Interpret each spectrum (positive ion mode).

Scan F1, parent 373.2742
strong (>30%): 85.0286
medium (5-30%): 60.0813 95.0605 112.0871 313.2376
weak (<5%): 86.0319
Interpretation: The ion is C24H37O3+. RT = 292 s.
Peak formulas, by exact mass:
85.0286: C4H5O2+

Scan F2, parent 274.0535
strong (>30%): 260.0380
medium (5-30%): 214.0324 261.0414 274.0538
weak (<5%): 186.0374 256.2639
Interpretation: C14H12NO3S+; most likely C14H11NO3S as [M+H]+. No structure assigned. RT = 260 s.
Peak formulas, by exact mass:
186.0374: C11H8NS+
214.0324: C12H8NOS+
260.0380: C13H10NO3S+
274.0538: precursor

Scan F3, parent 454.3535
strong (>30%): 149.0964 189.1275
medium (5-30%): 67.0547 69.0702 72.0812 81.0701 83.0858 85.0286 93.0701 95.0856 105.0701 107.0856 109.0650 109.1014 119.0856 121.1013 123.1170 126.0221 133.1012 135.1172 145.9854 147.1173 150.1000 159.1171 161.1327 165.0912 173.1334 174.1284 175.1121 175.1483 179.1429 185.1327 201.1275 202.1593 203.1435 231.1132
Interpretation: The ion is best explained as C26H48NO5+. RT = 249 s.
Peak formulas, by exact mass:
67.0547: C5H7+
69.0702: C5H9+
81.0701: C6H9+
83.0858: C6H11+
85.0286: C4H5O2+
93.0701: C7H9+
95.0856: C7H11+
105.0701: C8H9+
107.0856: C8H11+
109.0650: C7H9O+
109.1014: C8H13+
119.0856: C9H11+
121.1013: C9H13+
123.1170: C9H15+
133.1012: C10H13+
135.1172: C10H15+
147.1173: C11H15+
149.0964: C10H13O+
159.1171: C12H15+
161.1327: C12H17+
165.0912: C10H13O2+
173.1334: C13H17+
174.1284: C12H16N+
175.1121: C12H15O+
175.1483: C13H19+
179.1429: C12H19O+
185.1327: C14H17+
189.1275: C13H17O+
201.1275: C14H17O+
202.1593: C14H20N+
203.1435: C14H19O+

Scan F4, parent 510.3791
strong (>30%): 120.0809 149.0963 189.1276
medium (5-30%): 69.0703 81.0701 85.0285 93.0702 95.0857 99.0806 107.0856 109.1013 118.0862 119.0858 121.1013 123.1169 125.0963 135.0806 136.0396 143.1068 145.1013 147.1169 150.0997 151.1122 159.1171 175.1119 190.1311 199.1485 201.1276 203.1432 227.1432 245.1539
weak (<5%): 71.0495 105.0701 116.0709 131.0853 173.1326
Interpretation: Best ion formula, uncertain: C29H52NO6+. RT = 224 s.
Peak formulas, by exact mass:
69.0703: C5H9+
71.0495: C4H7O+
81.0701: C6H9+
85.0285: C4H5O2+
93.0702: C7H9+
95.0857: C7H11+
99.0806: C6H11O+
105.0701: C8H9+
107.0856: C8H11+
109.1013: C8H13+
119.0858: C9H11+
121.1013: C9H13+
123.1169: C9H15+
125.0963: C8H13O+
131.0853: C10H11+
135.0806: C9H11O+
143.1068: C8H15O2+
145.1013: C11H13+
147.1169: C11H15+
149.0963: C10H13O+
151.1122: C10H15O+
159.1171: C12H15+
173.1326: C13H17+
175.1119: C12H15O+
189.1276: C13H17O+
199.1485: C15H19+
201.1276: C14H17O+
203.1432: C14H19O+
227.1432: C16H19O+
245.1539: C16H21O2+

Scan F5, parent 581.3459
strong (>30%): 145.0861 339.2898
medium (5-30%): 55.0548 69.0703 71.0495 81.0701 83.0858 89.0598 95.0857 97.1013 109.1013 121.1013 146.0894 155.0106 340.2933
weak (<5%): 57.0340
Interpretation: C28H54O10P+; most likely C28H53O10P as [M+H]+. No structure assigned. RT = 377 s.
Peak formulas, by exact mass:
55.0548: C4H7+
57.0340: C3H5O+
69.0703: C5H9+
71.0495: C4H7O+
81.0701: C6H9+
83.0858: C6H11+
89.0598: C4H9O2+
95.0857: C7H11+
97.1013: C7H13+
109.1013: C8H13+
121.1013: C9H13+
145.0861: C7H13O3+
155.0106: C3H8O5P+
339.2898: C21H39O3+

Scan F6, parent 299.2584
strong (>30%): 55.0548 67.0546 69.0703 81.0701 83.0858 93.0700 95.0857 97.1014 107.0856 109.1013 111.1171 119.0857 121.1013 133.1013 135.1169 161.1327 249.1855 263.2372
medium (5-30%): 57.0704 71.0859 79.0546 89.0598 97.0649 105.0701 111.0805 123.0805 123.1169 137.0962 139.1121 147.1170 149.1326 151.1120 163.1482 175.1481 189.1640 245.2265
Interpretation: Level 3: related to FA 18:2, with +H2O (+18.0106 Da). 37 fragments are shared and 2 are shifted. That gives C18H35O3+. Likely change: water added: a hydrated form, or a less dehydrated ion of the same compound. The link is tentative. RT = 258 s.
Peak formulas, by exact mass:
57.0704: C4H9+
67.0546: C5H7+
69.0703: C5H9+
71.0859: C5H11+
81.0701: C6H9+
83.0858: C6H11+
93.0700: C7H9+
95.0857: C7H11+
97.0649: C6H9O+
97.1014: C7H13+
105.0701: C8H9+
107.0856: C8H11+
109.1013: C8H13+
111.0805: C7H11O+
111.1171: C8H15+
119.0857: C9H11+
121.1013: C9H13+
123.0805: C8H11O+
123.1169: C9H15+
133.1013: C10H13+
135.1169: C10H15+
137.0962: C9H13O+
139.1121: C9H15O+
147.1170: C11H15+
149.1326: C11H17+
151.1120: C10H15O+
161.1327: C12H17+
163.1482: C12H19+
245.2265: C18H29+
263.2372: C18H31O+

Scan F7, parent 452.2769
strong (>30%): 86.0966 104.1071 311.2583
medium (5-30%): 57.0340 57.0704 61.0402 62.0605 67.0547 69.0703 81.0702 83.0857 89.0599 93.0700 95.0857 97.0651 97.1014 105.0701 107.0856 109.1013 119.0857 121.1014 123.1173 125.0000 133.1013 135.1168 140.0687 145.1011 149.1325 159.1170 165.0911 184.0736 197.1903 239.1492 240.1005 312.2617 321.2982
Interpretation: The ion is C21H43NO7P+. RT = 285 s.
Peak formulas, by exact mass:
57.0340: C3H5O+
57.0704: C4H9+
62.0605: C2H8NO+
67.0547: C5H7+
69.0703: C5H9+
81.0702: C6H9+
83.0857: C6H11+
86.0966: C5H12N+
89.0599: C4H9O2+
93.0700: C7H9+
95.0857: C7H11+
97.0651: C6H9O+
97.1014: C7H13+
104.1071: C5H14NO+
105.0701: C8H9+
107.0856: C8H11+
109.1013: C8H13+
119.0857: C9H11+
121.1014: C9H13+
123.1173: C9H15+
125.0000: C2H6O4P+
133.1013: C10H13+
135.1168: C10H15+
145.1011: C11H13+
149.1325: C11H17+
159.1170: C12H15+
165.0911: C10H13O2+
184.0736: C5H15NO4P+
197.1903: C13H25O+
240.1005: C8H19NO5P+
311.2583: C19H35O3+

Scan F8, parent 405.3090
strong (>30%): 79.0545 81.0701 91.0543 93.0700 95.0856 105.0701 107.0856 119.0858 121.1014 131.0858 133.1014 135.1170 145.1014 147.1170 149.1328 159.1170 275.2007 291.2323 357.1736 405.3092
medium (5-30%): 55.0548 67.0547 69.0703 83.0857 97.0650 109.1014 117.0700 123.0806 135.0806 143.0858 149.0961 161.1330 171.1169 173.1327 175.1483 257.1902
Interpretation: C22H42N2NaO3+; most likely C22H42N2O3 as [M+Na]+. No structure assigned. Another ion of the same compound would help confirm this. RT = 249 s.
Peak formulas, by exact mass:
55.0548: C4H7+
67.0547: C5H7+
69.0703: C5H9+
79.0545: C6H7+
81.0701: C6H9+
83.0857: C6H11+
91.0543: C7H7+
93.0700: C7H9+
95.0856: C7H11+
97.0650: C6H9O+
105.0701: C8H9+
107.0856: C8H11+
109.1014: C8H13+
117.0700: C9H9+
119.0858: C9H11+
121.1014: C9H13+
123.0806: C8H11O+
131.0858: C10H11+
133.1014: C10H13+
135.0806: C9H11O+
135.1170: C10H15+
143.0858: C11H11+
145.1014: C11H13+
147.1170: C11H15+
149.0961: C10H13O+
149.1328: C11H17+
159.1170: C12H15+
161.1330: C12H17+
171.1169: C13H15+
173.1327: C13H17+
175.1483: C13H19+
291.2323: C19H31O2+
405.3092: precursor

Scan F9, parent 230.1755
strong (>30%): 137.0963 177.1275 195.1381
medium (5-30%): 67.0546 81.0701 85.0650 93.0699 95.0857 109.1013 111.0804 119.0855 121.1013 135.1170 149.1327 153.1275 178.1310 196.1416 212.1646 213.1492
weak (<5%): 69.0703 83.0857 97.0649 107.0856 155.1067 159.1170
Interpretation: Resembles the [M+NH4]+ spectrum of 2-((1S)-1-Hydroxypentyl)-4-methoxy-2,3-dihydropyran-6-one (CCCCC(O)C1CC(OC)=CC(=O)O1, m/z 232.1543); the precursor differs by +CH2 -O. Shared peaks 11, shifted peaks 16. Formula C12H20O3, [M+NH4]+. The link is tentative. RT = 208 s.
Peak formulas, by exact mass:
69.0703: C5H9+
81.0701: C6H9+
83.0857: C6H11+
85.0650: C5H9O+
93.0699: C7H9+
95.0857: C7H11+
97.0649: C6H9O+
107.0856: C8H11+
109.1013: C8H13+
111.0804: C7H11O+
119.0855: C9H11+
121.1013: C9H13+
135.1170: C10H15+
137.0963: C9H13O+
149.1327: C11H17+
153.1275: C10H17O+
155.1067: C9H15O2+
177.1275: C12H17O+
195.1381: C12H19O2+
213.1492: C12H21O3+

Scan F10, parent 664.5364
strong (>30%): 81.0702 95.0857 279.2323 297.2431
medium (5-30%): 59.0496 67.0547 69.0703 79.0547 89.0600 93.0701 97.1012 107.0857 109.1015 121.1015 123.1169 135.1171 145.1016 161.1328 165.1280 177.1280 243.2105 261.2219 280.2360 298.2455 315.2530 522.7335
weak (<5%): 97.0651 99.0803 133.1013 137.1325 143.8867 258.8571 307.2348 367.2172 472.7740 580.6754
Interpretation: C36H74NO9+; most likely C36H70O9 as [M+NH4]+. No structure assigned. RT = 282 s.
Peak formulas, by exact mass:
59.0496: C3H7O+
67.0547: C5H7+
69.0703: C5H9+
79.0547: C6H7+
81.0702: C6H9+
93.0701: C7H9+
95.0857: C7H11+
97.0651: C6H9O+
97.1012: C7H13+
99.0803: C6H11O+
107.0857: C8H11+
109.1015: C8H13+
121.1015: C9H13+
123.1169: C9H15+
133.1013: C10H13+
135.1171: C10H15+
137.1325: C10H17+
145.1016: C11H13+
161.1328: C12H17+
165.1280: C11H17O+
177.1280: C12H17O+
243.2105: C18H27+
261.2219: C18H29O+
279.2323: C18H31O2+
297.2431: C18H33O3+
315.2530: C18H35O4+

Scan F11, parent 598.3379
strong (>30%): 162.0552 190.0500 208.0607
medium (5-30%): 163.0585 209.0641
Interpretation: No confident match or formula. RT = 264 s

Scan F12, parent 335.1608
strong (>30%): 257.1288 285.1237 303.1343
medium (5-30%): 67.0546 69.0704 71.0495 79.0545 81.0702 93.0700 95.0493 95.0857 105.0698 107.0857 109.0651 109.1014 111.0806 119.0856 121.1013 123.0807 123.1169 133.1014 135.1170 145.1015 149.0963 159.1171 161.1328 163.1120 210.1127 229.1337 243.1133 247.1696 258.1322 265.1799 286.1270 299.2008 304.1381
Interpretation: C17H23N2O5+; most likely C17H22N2O5 as [M+H]+. No structure assigned. RT = 187 s.
Peak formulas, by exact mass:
67.0546: C5H7+
69.0704: C5H9+
71.0495: C4H7O+
79.0545: C6H7+
81.0702: C6H9+
93.0700: C7H9+
95.0493: C6H7O+
95.0857: C7H11+
105.0698: C8H9+
107.0857: C8H11+
109.0651: C7H9O+
109.1014: C8H13+
111.0806: C7H11O+
119.0856: C9H11+
121.1013: C9H13+
123.0807: C8H11O+
123.1169: C9H15+
133.1014: C10H13+
135.1170: C10H15+
145.1015: C11H13+
149.0963: C10H13O+
159.1171: C12H15+
161.1328: C12H17+
163.1120: C11H15O+
210.1127: C11H16NO3+
229.1337: C14H17N2O+
243.1133: C14H15N2O2+
247.1696: C16H23O2+
257.1288: C15H17N2O2+
285.1237: C16H17N2O3+
303.1343: C16H19N2O4+

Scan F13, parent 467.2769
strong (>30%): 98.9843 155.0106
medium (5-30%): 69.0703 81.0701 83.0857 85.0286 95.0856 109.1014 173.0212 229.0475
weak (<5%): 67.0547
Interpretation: The ion is C22H44O8P+. RT = 304 s.
Peak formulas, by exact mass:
67.0547: C5H7+
69.0703: C5H9+
81.0701: C6H9+
83.0857: C6H11+
85.0286: C4H5O2+
95.0856: C7H11+
98.9843: H4O4P+
109.1014: C8H13+
155.0106: C3H8O5P+
173.0212: C3H10O6P+
229.0475: C6H14O7P+

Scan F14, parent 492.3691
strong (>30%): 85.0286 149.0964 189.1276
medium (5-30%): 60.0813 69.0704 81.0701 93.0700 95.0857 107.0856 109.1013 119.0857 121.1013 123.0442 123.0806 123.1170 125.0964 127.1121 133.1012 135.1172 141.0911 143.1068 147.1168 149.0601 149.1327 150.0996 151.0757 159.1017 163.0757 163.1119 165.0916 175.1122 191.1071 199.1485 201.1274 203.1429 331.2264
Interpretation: [M+H]+ of CAR 22:4;O, C29H49NO5 (rule-based lipid annotation). Only the carbons, unsaturation and extra oxygens of the chain are known. RT = 253 s.
Peak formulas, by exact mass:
60.0813: C3H10N+
69.0704: C5H9+
81.0701: C6H9+
85.0286: C4H5O2+
93.0700: C7H9+
95.0857: C7H11+
107.0856: C8H11+
109.1013: C8H13+
119.0857: C9H11+
121.1013: C9H13+
123.0442: C7H7O2+
123.0806: C8H11O+
123.1170: C9H15+
125.0964: C8H13O+
127.1121: C8H15O+
133.1012: C10H13+
135.1172: C10H15+
141.0911: C8H13O2+
143.1068: C8H15O2+
147.1168: C11H15+
149.0601: C9H9O2+
149.0964: C10H13O+
149.1327: C11H17+
151.0757: C9H11O2+
159.1017: C8H15O3+
163.0757: C10H11O2+
163.1119: C11H15O+
165.0916: C10H13O2+
175.1122: C12H15O+
189.1276: C13H17O+
191.1071: C12H15O2+
199.1485: C15H19+
201.1274: C14H17O+
203.1429: C14H19O+
331.2264: C21H31O3+

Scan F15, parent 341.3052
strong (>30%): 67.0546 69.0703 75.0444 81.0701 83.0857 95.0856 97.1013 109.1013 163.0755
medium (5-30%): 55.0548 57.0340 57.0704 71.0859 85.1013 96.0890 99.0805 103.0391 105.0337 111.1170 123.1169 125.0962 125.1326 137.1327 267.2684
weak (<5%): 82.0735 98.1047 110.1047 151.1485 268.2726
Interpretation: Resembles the [M+H-H2O]+ spectrum of MG 16:1 (m/z 311.2581); the precursor differs by +C2H6. 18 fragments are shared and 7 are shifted. Ion formula C21H41O3+. The scaffold is a hypothesis. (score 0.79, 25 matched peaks). RT = 345 s.
Peak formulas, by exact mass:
55.0548: C4H7+
57.0340: C3H5O+
57.0704: C4H9+
67.0546: C5H7+
69.0703: C5H9+
71.0859: C5H11+
81.0701: C6H9+
83.0857: C6H11+
85.1013: C6H13+
95.0856: C7H11+
97.1013: C7H13+
99.0805: C6H11O+
109.1013: C8H13+
111.1170: C8H15+
123.1169: C9H15+
125.0962: C8H13O+
125.1326: C9H17+
137.1327: C10H17+
151.1485: C11H19+
267.2684: C18H35O+

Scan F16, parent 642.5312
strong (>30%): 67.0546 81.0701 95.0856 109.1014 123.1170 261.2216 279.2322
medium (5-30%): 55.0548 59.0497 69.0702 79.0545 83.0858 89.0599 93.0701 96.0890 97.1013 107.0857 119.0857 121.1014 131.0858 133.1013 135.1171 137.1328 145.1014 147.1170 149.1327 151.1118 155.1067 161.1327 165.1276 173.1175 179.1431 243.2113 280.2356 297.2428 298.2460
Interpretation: Best ion formula, uncertain: C37H72NO7+. RT = 406 s.
Peak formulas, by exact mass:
55.0548: C4H7+
59.0497: C3H7O+
67.0546: C5H7+
69.0702: C5H9+
79.0545: C6H7+
81.0701: C6H9+
83.0858: C6H11+
93.0701: C7H9+
95.0856: C7H11+
97.1013: C7H13+
107.0857: C8H11+
109.1014: C8H13+
119.0857: C9H11+
121.1014: C9H13+
123.1170: C9H15+
131.0858: C10H11+
133.1013: C10H13+
135.1171: C10H15+
137.1328: C10H17+
145.1014: C11H13+
147.1170: C11H15+
149.1327: C11H17+
151.1118: C10H15O+
155.1067: C9H15O2+
161.1327: C12H17+
165.1276: C11H17O+
173.1175: C9H17O3+
179.1431: C12H19O+
243.2113: C18H27+
261.2216: C18H29O+
279.2322: C18H31O2+
297.2428: C18H33O3+

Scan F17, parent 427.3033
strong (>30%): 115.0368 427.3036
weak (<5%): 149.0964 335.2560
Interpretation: C22H44NaO6+; most likely C22H44O6 as [M+Na]+. No structure assigned. RT = 311 s.
Peak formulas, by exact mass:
115.0368: C3H8NaO3+
149.0964: C10H13O+
335.2560: C19H36NaO3+
427.3036: precursor

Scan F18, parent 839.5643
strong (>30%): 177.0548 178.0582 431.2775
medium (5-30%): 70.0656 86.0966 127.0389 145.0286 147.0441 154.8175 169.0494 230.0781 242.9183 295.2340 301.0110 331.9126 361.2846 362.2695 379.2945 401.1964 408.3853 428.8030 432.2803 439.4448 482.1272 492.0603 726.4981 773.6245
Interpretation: The ion is C48H80NaO10+. Another ion of the same compound would help confirm this. RT = 228 s.
Peak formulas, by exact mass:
127.0389: C6H7O3+
145.0286: C9H5O2+
147.0441: C9H7O2+
169.0494: C8H9O4+
177.0548: C10H9O3+
401.1964: C23H29O6+
431.2775: C24H40NaO5+

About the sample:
Organism or sample type: Mus musculus
Acquired on: Q Exactive
Material: feces
Method: C18 positive mode DDA Q Exactive
Title: Maternal Infant Mouse Antibiotics
Repository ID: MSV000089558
